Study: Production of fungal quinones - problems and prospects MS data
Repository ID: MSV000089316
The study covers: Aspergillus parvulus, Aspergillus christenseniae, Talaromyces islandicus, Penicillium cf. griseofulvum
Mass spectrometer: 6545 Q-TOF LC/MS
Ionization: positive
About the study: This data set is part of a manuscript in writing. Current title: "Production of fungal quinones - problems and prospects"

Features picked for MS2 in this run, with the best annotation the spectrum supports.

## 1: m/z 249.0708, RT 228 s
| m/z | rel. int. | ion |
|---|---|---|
| 173.0706 | 999 | C10H9N2O+ loss of C2H4OS |
| 118.0648 | 653 | C8H8N+ |
| 145.0757 | 313 | C9H9N2+ |
| 137.0407 | 214 | C8H9S+ |
| 57.0197 | 153 |  |
| 201.0669 | 139 |  |
| 91.0527 | 115 |  |
| 76.0205 | 89 | C2H6NS+ |
| 117.0559 | 89 |  |
| 96.0312 | 81 |  |
| 103.0539 | 81 | C8H7+ |
| 144.0442 | 69 | C9H6NO+ |
| 149.9745 | 60 |  |
| 221.0724 | 59 |  |
| 103.0312 | 57 | C3H7N2S+ |
| 70.0288 | 55 | C3H4NO+ |
| 134.0579 | 55 |  |
| 49.0097 | 53 | CH5S+ |
ID: C12H13N2O2S+; most likely C12H12N2O2S as [M+H]+. No structure assigned.
Candidates for C12H12N2O2S [M+H]+, with the chance of each: CSC1NC(=O)C(=Cc2ccccc2)N=C1O (in silico) (12%); other (88%)

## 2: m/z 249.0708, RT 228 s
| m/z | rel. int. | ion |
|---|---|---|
| 91.0535 | 999 | C7H7+ |
| 118.0649 | 304 | C8H8N+ |
| 57.0196 | 243 |  |
| 117.0570 | 142 | C8H7N+• |
| 76.0208 | 111 | C2H6NS+ |
| 116.0482 | 98 | C8H6N+ |
| 130.0643 | 91 | C9H8N+ |
| 103.0540 | 81 | C8H7+ |
| 180.9191 | 72 |  |
| 78.0458 | 69 |  |
| 49.0098 | 61 | CH5S+ |
| 97.0383 | 60 |  |
| 145.0748 | 56 | C9H9N2+ |
| 104.0527 | 53 |  |
| 168.0700 | 47 |  |
| 101.0383 | 40 | C8H5+ |
| 41.0250 | 29 |  |
| 89.0390 | 26 |  |
ID: C12H13N2O2S+; most likely C12H12N2O2S as [M+H]+. No structure assigned.
Candidates for C12H12N2O2S [M+H]+, with the chance of each: CSC1NC(=O)C(=Cc2ccccc2)NC1=O (in silico) (17%); other (83%)

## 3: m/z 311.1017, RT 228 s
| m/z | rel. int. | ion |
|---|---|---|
| 311.0999 | 999 | precursor |
| 227.0791 | 231 | C11H12N2NaO2+ loss of C4H4O2 |
| 181.0732 | 176 | C10H10N2Na+ |
| 125.0191 | 50 |  |
| 182.0205 | 32 | C9H5NNaO2+ |
| 293.1461 | 22 |  |
| 265.0871 | 19 |  |
| 171.0629 | 19 |  |
| 293.1043 | 15 |  |
| 100.0222 | 13 |  |
| 265.1098 | 13 |  |
| 122.9726 | 8 |  |
| 270.8806 | 7 |  |
ID: C15H16N2NaO4+; most likely C15H16N2O4 as [M+Na]+. No structure assigned. Class: Carboxylic acids and derivatives.
Candidates for C15H16N2O4 [M+Na]+, with the chance of each: 3-(1H-indol-3-yl)-2-(3-oxobutanoylamino)propanoic acid, CC(=O)CC(=O)NC(Cc1c[nH]c2ccccc12)C(=O)O (50%); 3-(1H-indol-3-yl)-2-(4-oxobutanoylamino)propanoic acid, O=CCCC(=O)NC(Cc1c[nH]c2ccccc12)C(=O)O (19%); other (31%)

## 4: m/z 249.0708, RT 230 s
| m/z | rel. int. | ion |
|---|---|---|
| 118.0645 | 999 | C8H8N+ |
| 173.0709 | 838 | C10H9N2O+ loss of C2H4OS |
| 145.0756 | 346 | C9H9N2+ |
| 76.0214 | 220 | C2H6NS+ |
| 57.0205 | 172 |  |
| 91.0537 | 158 | C7H7+ |
| 137.0427 | 149 |  |
| 201.0651 | 97 | C11H9N2O2+ loss of CH4S |
| 174.0792 | 72 |  |
| 136.0228 | 59 |  |
| 144.0446 | 32 |  |
| 130.0637 | 29 |  |
| 116.0471 | 27 |  |
| 97.0404 | 27 |  |
| 101.9989 | 27 |  |
| 212.9469 | 26 |  |
| 117.0579 | 24 |  |
| 120.0802 | 21 |  |
ID: C12H13N2O2S+; most likely C12H12N2O2S as [M+H]+. No structure assigned.
Candidates for C12H12N2O2S [M+H]+, with the chance of each: CSC1NC(=O)C(=Cc2ccccc2)N=C1O (in silico) (12%); other (88%)

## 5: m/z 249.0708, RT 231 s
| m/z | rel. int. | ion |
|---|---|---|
| 91.0534 | 999 | C7H7+ |
| 118.0654 | 295 | C8H8N+ |
| 57.0201 | 286 |  |
| 116.0490 | 217 | C8H6N+ |
| 117.0560 | 122 | C8H7N+• |
| 145.0759 | 113 | C9H9N2+ |
| 49.0104 | 64 | CH5S+ |
| 137.0430 | 58 |  |
| 78.0454 | 52 |  |
| 60.9982 | 38 |  |
| 101.9996 | 34 |  |
| 173.0675 | 30 |  |
| 163.9647 | 27 |  |
| 55.0533 | 27 |  |
| 144.0443 | 27 |  |
| 69.0428 | 26 |  |
| 180.9159 | 24 |  |
| 135.0262 | 24 |  |
ID: C12H13N2O2S+; most likely C12H12N2O2S as [M+H]+. No structure assigned.
Candidates for C12H12N2O2S [M+H]+, with the chance of each: CSC1NC(=O)C(=Cc2ccccc2)NC1=O (in silico) (17%); other (83%)

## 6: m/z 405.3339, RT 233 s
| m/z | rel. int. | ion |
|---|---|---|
| 405.3309 | 999 | precursor |
| 88.0383 | 839 | C3H6NO2+ |
| 387.3206 | 813 | C21H43N2O4+ loss of H2O |
| 369.3112 | 406 | C21H41N2O3+ loss of 2 H2O |
| 60.0442 | 316 | C2H6NO+ |
| 265.0706 | 193 |  |
| 316.2605 | 180 |  |
| 352.2827 | 165 | C21H38NO3+ loss of 2 H2O + NH3 |
| 83.0849 | 140 | C6H11+ |
| 334.2723 | 135 | C21H36NO2+ loss of H9NO3 |
| 70.0282 | 124 | C3H4NO+ |
| 121.0664 | 123 |  |
| 87.0547 | 119 | C3H7N2O+ |
| 233.2288 | 115 |  |
| 376.0884 | 97 |  |
| 269.2454 | 96 | C17H33O2+ |
| 156.0531 | 73 |  |
| 93.0691 | 70 | C7H9+ |
ID: Formula only (level 4): C21H44N2O5, [M+H]+.

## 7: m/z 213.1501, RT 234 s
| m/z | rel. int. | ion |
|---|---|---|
| 135.1168 | 999 | C10H15+ loss of C2H6O3 |
| 177.1272 | 643 | C12H17O+ loss of 2 H2O |
| 97.1001 | 631 | C7H13+ |
| 93.0693 | 542 | C7H9+ |
| 195.1388 | 539 |  |
| 95.0857 | 496 | C7H11+ |
| 159.1153 | 405 |  |
| 135.0797 | 311 | C9H11O+ loss of C3H10O2 |
| 101.0235 | 309 | C4H5O3+ |
| 121.0645 | 259 |  |
| 133.1007 | 250 | C10H13+ loss of C2H8O3 |
| 111.0434 | 212 | C6H7O2+ |
| 81.0699 | 196 | C6H9+ |
| 167.1421 | 181 | C11H19O+ loss of CH2O2 |
| 55.0531 | 165 | C4H7+ |
| 149.1323 | 133 | C11H17+ loss of CH2O2 + H2O |
| 113.0584 | 124 | C6H9O2+ |
| 213.1489 | 120 | precursor |
ID: Composition C12H21O3+; not identified further.

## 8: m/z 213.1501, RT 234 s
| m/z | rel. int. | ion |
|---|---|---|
| 55.0536 | 999 | C4H7+ |
| 135.1159 | 579 | C10H15+ loss of C2H6O3 |
| 81.0696 | 515 | C6H9+ |
| 93.0697 | 499 | C7H9+ |
| 107.0850 | 235 | C8H11+ |
| 111.0431 | 214 | C6H7O2+ |
| 99.0437 | 210 | C5H7O2+ |
| 67.0534 | 190 | C5H7+ |
| 121.0636 | 163 |  |
| 79.0536 | 161 | C6H7+ |
| 95.0848 | 160 | C7H11+ |
| 83.0854 | 158 | C6H11+ |
| 71.0483 | 142 | C4H7O+ |
| 185.0707 | 128 |  |
| 41.0369 | 127 |  |
| 43.0165 | 126 |  |
| 133.1003 | 112 | C10H13+ loss of C2H8O3 |
| 55.0173 | 109 | C3H3O+ |
ID: Composition C12H21O3+; not identified further.
